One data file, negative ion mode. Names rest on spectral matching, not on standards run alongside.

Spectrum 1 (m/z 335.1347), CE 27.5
335.1357 100 C14H23O9- (precursor)
59.0138 65 C2H3O2-
131.0712 51 C6H11O3-
73.0295 35 C3H5O2-
71.0138 27 C3H3O2-
101.0245 26 C4H5O3-
85.0658 15 C5H9O-
293.1245 9 C12H21O8-
83.0141 7 C4H3O2-
113.0608 4 C6H9O2-
89.0243 4 C3H5O3-
127.0766 4 C7H11O2-
113.0247 4 C5H5O3-
Call: The ion is C14H23O9-. Estimated probability 1.00.

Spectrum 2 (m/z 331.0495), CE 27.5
120.9964 100 C3H5O3S-
199.0436 39 C9H11O3S-
125.0430 23 C7H9S-
155.0537 9 C8H11OS-
287.0595 9 C12H15O6S-
331.0496 8 C13H15O8S- (precursor)
183.0665 5 C9H11O4-
59.0137 5 C2H3O2-
169.0330 5 C8H9O2S-
Call: The ion is best explained as C13H15O8S-.

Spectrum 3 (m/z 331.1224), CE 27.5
331.1226 100 C15H23O6S- (precursor)
120.9964 25 C3H5O3S-
209.1183 24 C12H17O3-
135.1181 24 C10H15-
243.1063 20 C12H19O3S-
59.0139 8 C2H3O2-
127.0764 6 C7H11O2-
115.0222 5 C5H7OS-
199.1163 4 C11H19OS-
147.1182 4 C11H15-
87.0088 2 C3H3O3-
133.1023 2 C10H13-
179.1075 2 C11H15O2-
225.0954 2 C12H17O2S-
123.0449 2 C7H7O2-
191.1079 2 C12H15O2-
74.9912 1 C2H3OS-
85.0119 1 C4H5S-
Call: Likely formula C15H24O6S ([M-H]-, ion C15H23O6S-). Estimated probability 0.95.
Ranked candidates for C15H24O6S [M-H]-: Thiocladospolide H, CC1CCCCCCC(=O)CC(SCC(O)C(=O)O)C(=O)O1 21% | none of these 79%

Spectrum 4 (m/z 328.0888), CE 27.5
61.9883 100
99.0451 35 C5H7O2-
57.0345 35 C3H5O-
265.0930 27
59.0138 25 C2H3O2-
101.0244 8 C4H5O3-
125.0244 7 C6H5O3-
Call: Precursor ion composition C10H18NO11-; no structure assigned.

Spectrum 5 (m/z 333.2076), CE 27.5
333.2077 100 C20H29O4- (precursor)
315.1971 39 C20H27O3-
141.0922 35 C8H13O2-
271.2075 28 C19H27O-
207.1398 25 C13H19O2-
97.0295 25 C5H5O2-
69.0347 16 C4H5O-
217.1599 16 C15H21O-
289.2174 15 C19H29O2-
59.0140 12 C2H3O2-
71.0140 10 C3H3O2-
167.1078 9 C10H15O2-
98.0375 5
113.0973 5 C7H13O-
97.0660 4 C6H9O-
123.0816 4 C8H11O-
205.1240 4 C13H17O2-
139.0771 4 C8H11O2-
Call: The ion is C20H29O4-. Estimated probability 1.00.

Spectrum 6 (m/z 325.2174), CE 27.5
163.1129 100 C11H15O-
149.0973 90 C10H13O-
325.2176 71 C22H29O2- (precursor)
Call: Likely formula C22H30O2 ([M-H]-, ion C22H29O2-). Estimated probability 1.00.
Ranked candidates for C22H30O2 [M-H]-: Cc1cc(Cc2cc(C)cc(C(C)(C)C)c2O)c(O)c(C(C)C)c1 19% | Cc1cc(Cc2cccc(C(C)(C)C)c2O)c(O)c(C(C)(C)C)c1 5% | Cc1cc(Cc2cc(C(C)(C)C)ccc2O)c(O)c(C(C)(C)C)c1 4% | Cc1cc(O)c(C(C)C)cc1Cc1cc(C(C)(C)C)c(O)cc1C 3% | Cc1cc(C(C)(C)C)cc(Cc2cc(C(C)(C)C)ccc2O)c1O (in silico) 3% | none of these 66%

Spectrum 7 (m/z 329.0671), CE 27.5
175.0037 100
147.0090 32
190.0273 20 C10H6O4-•
Call: Likely formula C17H14O7 ([M-H]-, ion C17H13O7-). Estimated probability 0.94.

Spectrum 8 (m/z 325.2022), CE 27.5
171.1027 100 C9H15O3-
289.1821 15 C18H25O3-
59.0139 14 C2H3O2-
125.0972 14 C8H13O-
134.0374 14 C8H6O2-•
307.1914 10 C18H27O4-
135.0816 8 C9H11O-
193.0504 7
153.0922 5 C9H13O2-
97.0658 4 C6H9O-
Call: Likely formula C18H30O5 ([M-H]-, ion C18H29O5-). Estimated probability 0.99.

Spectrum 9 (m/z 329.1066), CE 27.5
120.9966 100 C3H5O3S-
Call: Likely formula C15H22O6S ([M-H]-, ion C15H21O6S-). Estimated probability 0.99.

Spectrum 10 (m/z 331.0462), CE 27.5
227.0353 100 C13H7O4-
243.0298 81 C13H7O5-
199.0404 63 C12H7O3-
183.0451 59 C12H7O2-
171.0452 49 C11H7O2-
271.0252 47
255.0309 46
174.0325 40 C10H6O3-•
331.0463 38 C16H11O8- (precursor)
272.0332 36 C14H8O6-•
201.0193 33
175.0402 26 C10H7O3-
173.0243 24
215.0343 23 C12H7O4-
226.0275 23
187.0404 22 C11H7O3-
244.0385 19 C13H8O5-•
245.0458 18 C13H9O5-
Call: The ion is C16H11O8-. Estimated probability 1.00.

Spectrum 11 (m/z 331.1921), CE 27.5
331.1908 100 C20H27O4- (precursor)
59.0139 87 C2H3O2-
269.1915 62 C19H25O-
313.1819 29 C20H25O3-
215.1448 21 C15H19O-
71.0141 21 C3H3O2-
141.0925 21 C8H13O2-
205.1229 18 C13H17O2-
69.0349 18 C4H5O-
133.1022 17 C10H13-
97.0295 16 C5H5O2-
281.9039 16
287.2015 16 C19H27O2-
199.9764 16
162.1563 15
160.8368 15
121.0300 15 C7H5O2-
Call: Best ion formula, uncertain: C20H27O4-. Estimated probability 0.87.

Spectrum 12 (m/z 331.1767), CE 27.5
59.0138 100 C2H3O2-
71.0138 10 C3H3O2-
85.0295 6 C4H5O2-
101.0244 6 C4H5O3-
Call: Likely formula C16H28O7 ([M-H]-, ion C16H27O7-). Estimated probability 0.97.

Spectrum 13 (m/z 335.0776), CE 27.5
135.0453 100 C8H7O2-
179.0351 54 C9H7O4-
335.0778 21 C16H15O8- (precursor)
161.0246 19 C9H5O3-
93.0346 12 C6H5O-
133.0297 9 C8H5O2-
134.0375 6
Call: Likely formula C16H16O8 ([M-H]-, ion C16H15O8-). Estimated probability 1.00.
Ranked candidates for C16H16O8 [M-H]-: Dattelic acid, O=C(C=Cc1ccc(O)c(O)c1)OC1CC(C(=O)O)=CC(O)C1O 30% | O=C(C=Cc1ccc(O)c(O)c1)OC12CC(O)C(O)C(C1)OC2=O 10% | 3-Caffeoylquinic acid lactone, O=C(C=Cc1ccc(O)c(O)c1)OC1CC2(O)CC(OC2=O)C1O 5% | 4-o-caffeoylshikimic acid, O=C(C=Cc1ccc(O)c(O)c1)OC1C(O)C=C(C(=O)O)CC1O 5% | O=C(C=Cc1ccc(O)c(O)c1)OC1CC2(O)CC(O)C1OC2=O 4% | none of these 46%

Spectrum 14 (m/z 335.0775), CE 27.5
135.0453 100 C8H7O2-
179.0351 64 C9H7O4-
161.0246 20 C9H5O3-
335.0781 18 C16H15O8- (precursor)
93.0345 13 C6H5O-
133.0298 10 C8H5O2-
131.0713 7
134.0377 5
Call: Likely formula C16H16O8 ([M-H]-, ion C16H15O8-). Estimated probability 1.00.
Ranked candidates for C16H16O8 [M-H]-: Dattelic acid, O=C(C=Cc1ccc(O)c(O)c1)OC1CC(C(=O)O)=CC(O)C1O 30% | O=C(C=Cc1ccc(O)c(O)c1)OC12CC(O)C(O)C(C1)OC2=O 10% | 3-Caffeoylquinic acid lactone, O=C(C=Cc1ccc(O)c(O)c1)OC1CC2(O)CC(OC2=O)C1O 5% | 4-o-caffeoylshikimic acid, O=C(C=Cc1ccc(O)c(O)c1)OC1C(O)C=C(C(=O)O)CC1O 5% | O=C(C=Cc1ccc(O)c(O)c1)OC1CC2(O)CC(O)C1OC2=O 4% | none of these 46%

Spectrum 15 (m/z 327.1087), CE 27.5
165.0556 100 C9H9O3-
165.0405 66 C5H9O6-
59.0138 33 C2H3O2-
75.0087 29 C2H3O3-
135.0452 15 C8H7O2-
147.0454 15 C9H7O2-
121.0659 10 C8H9O-
93.0346 9 C6H5O-
147.0301 7 C5H7O5-
179.0355 6 C9H7O4-
71.0138 4 C3H3O2-
Call: Likely formula C15H20O8 ([M-H]-, ion C15H19O8-). Estimated probability 0.97.

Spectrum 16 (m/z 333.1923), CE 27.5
59.0138 100 C2H3O2-
101.0244 7 C4H5O3-
71.0138 6 C3H3O2-
291.1817 6 C14H27O6-
85.0295 5 C4H5O2-
Call: Likely formula C16H30O7 ([M-H]-, ion C16H29O7-). Estimated probability 0.95.

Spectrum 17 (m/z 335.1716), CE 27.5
335.1718 100 C15H27O8- (precursor)
173.1182 43 C9H17O3-
59.0138 25 C2H3O2-
71.0137 11 C3H3O2-
132.0665 11
85.0295 7 C4H5O2-
135.0452 7 C8H7O2-
101.0244 5 C4H5O3-
155.0346 5 C7H7O4-
173.0449 5 C7H9O5-
83.0141 5 C4H3O2-
73.0295 5 C3H5O2-
111.0452 4 C6H7O2-
189.0880 4
55.0189 4 C3H3O-
127.1130 3 C8H15O-
317.1608 3 C15H25O7-
72.9930 3 C2HO3-
Call: Likely formula C15H28O8 ([M-H]-, ion C15H27O8-). Estimated probability 0.96.
Ranked candidates for C15H28O8 [M-H]-: O=C(O)CCCCCCCCOC1OC(CO)C(O)C(O)C1O (in silico) 16% | none of these 84%

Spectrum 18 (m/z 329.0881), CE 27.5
109.0295 100 C6H5O2-
153.0195 87 C7H5O4-
329.0884 22 C14H17O9- (precursor)
59.0139 12 C2H3O2-
152.0117 12 C7H4O4-•
108.0217 7
167.0351 6 C8H7O4-
Call: Likely formula C14H18O9 ([M-H]-, ion C14H17O9-). Estimated probability 0.98.
Ranked candidates for C14H18O9 [M-H]-: COC1C(CO)OC(Oc2ccc(C(=O)O)cc2O)C(O)C1O 28% | none of these 72%

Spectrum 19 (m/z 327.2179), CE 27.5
227.1291 100 C12H19O4-
229.1450 98 C12H21O4-
115.0766 85 C6H11O2-
199.1348 77 C11H19O3-
215.1290 68 C11H19O4-
309.2081 58 C18H29O4-
153.1288 53 C10H17O-
197.1190 51 C11H17O3-
59.0139 20 C2H3O2-
327.2186 14 C18H31O5- (precursor)
129.0920 13 C7H13O2-
125.0975 12 C8H13O-
291.1978 11 C18H27O3-
83.9730 10
228.0143 10
91.0765 10 C4H11O2-
282.1141 9
61.9884 8
Call: Likely formula C18H32O5 ([M-H]-, ion C18H31O5-). Estimated probability 0.98.

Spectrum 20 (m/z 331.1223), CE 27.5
331.1226 100 C15H23O6S- (precursor)
120.9965 48 C3H5O3S-
209.1186 34 C12H17O3-
243.1061 29 C12H19O3S-
87.0087 14 C3H3O3-
147.1178 10 C11H15-
227.0354 6
59.0140 5 C2H3O2-
243.0294 3
102.9859 3 C3H3O2S-
199.0400 3 C12H7O3-
135.1184 2 C10H15-
Call: The ion is C15H23O6S-. Estimated probability 1.00.

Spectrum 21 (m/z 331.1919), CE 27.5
269.1916 100 C19H25O-
121.0659 38 C8H9O-
164.0847 29 C10H12O2-•
215.1442 27 C15H19O-
313.1812 25 C20H25O3-
59.0139 17 C2H3O2-
97.0294 17 C5H5O2-
135.0816 17 C9H11O-
95.0505 12 C6H7O-
57.0347 11 C3H5O-
161.0971 10 C11H13O-
149.0609 6 C9H9O2-
149.0969 6 C10H13O-
147.0815 5 C10H11O-
221.1555 5 C14H21O2-
163.0762 5 C10H11O2-
106.0424 4
163.1130 4 C11H15O-
Call: Likely formula C20H28O4 ([M-H]-, ion C20H27O4-). Estimated probability 0.99.

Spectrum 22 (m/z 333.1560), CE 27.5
333.1562 100 C15H25O8- (precursor)
59.0138 78 C2H3O2-
71.0138 49 C3H3O2-
101.0244 36 C4H5O3-
85.0294 24 C4H5O2-
89.0245 22 C3H5O3-
113.0245 17 C5H5O3-
153.0917 13 C9H13O2-
73.0293 11 C3H5O2-
83.0140 9 C4H3O2-
55.0189 8 C3H3O-
179.0349 8 C9H7O4-
119.0349 5 C4H7O4-
95.0140 3 C5H3O2-
Call: Likely formula C15H26O8 ([M-H]-, ion C15H25O8-). Estimated probability 0.98.

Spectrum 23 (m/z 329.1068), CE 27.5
120.9965 100 C3H5O3S-
59.0138 6 C2H3O2-
Call: Likely formula C15H22O6S ([M-H]-, ion C15H21O6S-). Estimated probability 0.99.

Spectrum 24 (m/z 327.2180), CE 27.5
209.1192 100 C12H17O3-
59.0138 31 C2H3O2-
125.0969 29 C8H13O-
167.1079 28 C10H15O2-
247.2061 25 C17H27O-
206.0713 20
291.1974 20 C18H27O3-
268.7456 20
165.1280 20 C11H17O-
100.0986 18
130.9355 17
69.0872 14
Call: Likely formula C18H32O5 ([M-H]-, ion C18H31O5-). Estimated probability 0.93.

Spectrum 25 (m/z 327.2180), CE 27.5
327.2180 100 C18H31O5- (precursor)
171.1028 37 C9H15O3-
211.1342 24 C12H19O3-
85.0295 13 C4H5O2-
229.1448 12 C12H21O4-
97.0657 5 C6H9O-
57.0345 4 C3H5O-
183.1388 4 C11H19O2-
137.0973 4
291.1968 4 C18H27O3-
69.0346 3
127.1128 3 C8H15O-
221.1185 3
97.0296 3 C5H5O2-
Call: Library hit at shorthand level: FA 18:2;O3 | C18H32O5 | [M-H]-. The places of the oxygens and of any double bond are not determined.

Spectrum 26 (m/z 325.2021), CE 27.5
125.0974 100 C8H13O-
209.1182 87 C12H17O3-
167.1084 85 C10H15O2-
59.0140 46 C2H3O2-
97.0661 38 C6H9O-
123.0455 35 C7H7O2-
134.0378 35 C8H6O2-•
83.0140 32 C4H3O2-
137.0973 29 C9H13O-
57.0345 27 C3H5O-
193.0512 26
163.1130 25 C11H15O-
245.1919 25 C17H25O-
207.1021 24 C12H15O3-
97.0296 23 C5H5O2-
185.1196 22
69.0349 17 C4H5O-
Call: Likely formula C18H30O5 ([M-H]-, ion C18H29O5-). Estimated probability 0.96.

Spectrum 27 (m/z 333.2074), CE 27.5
333.2081 100 C20H29O4- (precursor)
315.1976 47 C20H27O3-
59.0139 35 C2H3O2-
271.2067 34 C19H27O-
153.0923 27 C9H13O2-
289.2169 26 C19H29O2-
155.1077 18 C9H15O2-
193.1236 18 C12H17O2-
167.1082 15 C10H15O2-
166.1000 14 C10H14O2-•
125.0971 14 C8H13O-
149.0970 6 C10H13O-
177.1289 6 C12H17O-
57.0346 6 C3H5O-
109.0659 6 C7H9O-
83.0503 6 C5H7O-
179.1439 5 C12H19O-
111.0817 5 C7H11O-
Call: The ion is C20H29O4-. Estimated probability 1.00.

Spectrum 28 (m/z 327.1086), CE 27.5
147.0453 100 C9H7O2-
59.0138 54 C2H3O2-
327.1089 53 C15H19O8- (precursor)
71.0139 22 C3H3O2-
165.0556 16 C9H9O3-
89.0245 15 C3H5O3-
101.0243 12 C4H5O3-
119.0497 8 C8H7O-
119.0352 6 C4H7O4-
113.0245 6 C5H5O3-
85.0297 5 C4H5O2-
72.9933 4 C2HO3-
Call: Likely formula C15H20O8 ([M-H]-, ion C15H19O8-). Estimated probability 1.00.
Ranked candidates for C15H20O8 [M-H]-: O=C(O)C(Cc1ccccc1)OC1OC(CO)C(O)C(O)C1O (in silico) 22% | none of these 78%

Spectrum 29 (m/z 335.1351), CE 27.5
111.0816 100 C7H11O-
155.0715 58 C8H11O3-
59.0138 56 C2H3O2-
71.0137 30 C3H3O2-
89.0244 28 C3H5O3-
101.0244 11 C4H5O3-
119.0347 11 C4H7O4-
113.0244 9 C5H5O3-
55.0188 8 C3H3O-
85.0294 7 C4H5O2-
179.0562 6 C6H11O6-
Call: Likely formula C14H24O9 ([M-H]-, ion C14H23O9-). Estimated probability 0.98.

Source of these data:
Species named by the depositors: Alsophila spinulosa
MS platform: Q Exactive
Study: Reference metabolome of Alsophila spinulosa, several tissues, redundant spectra removed
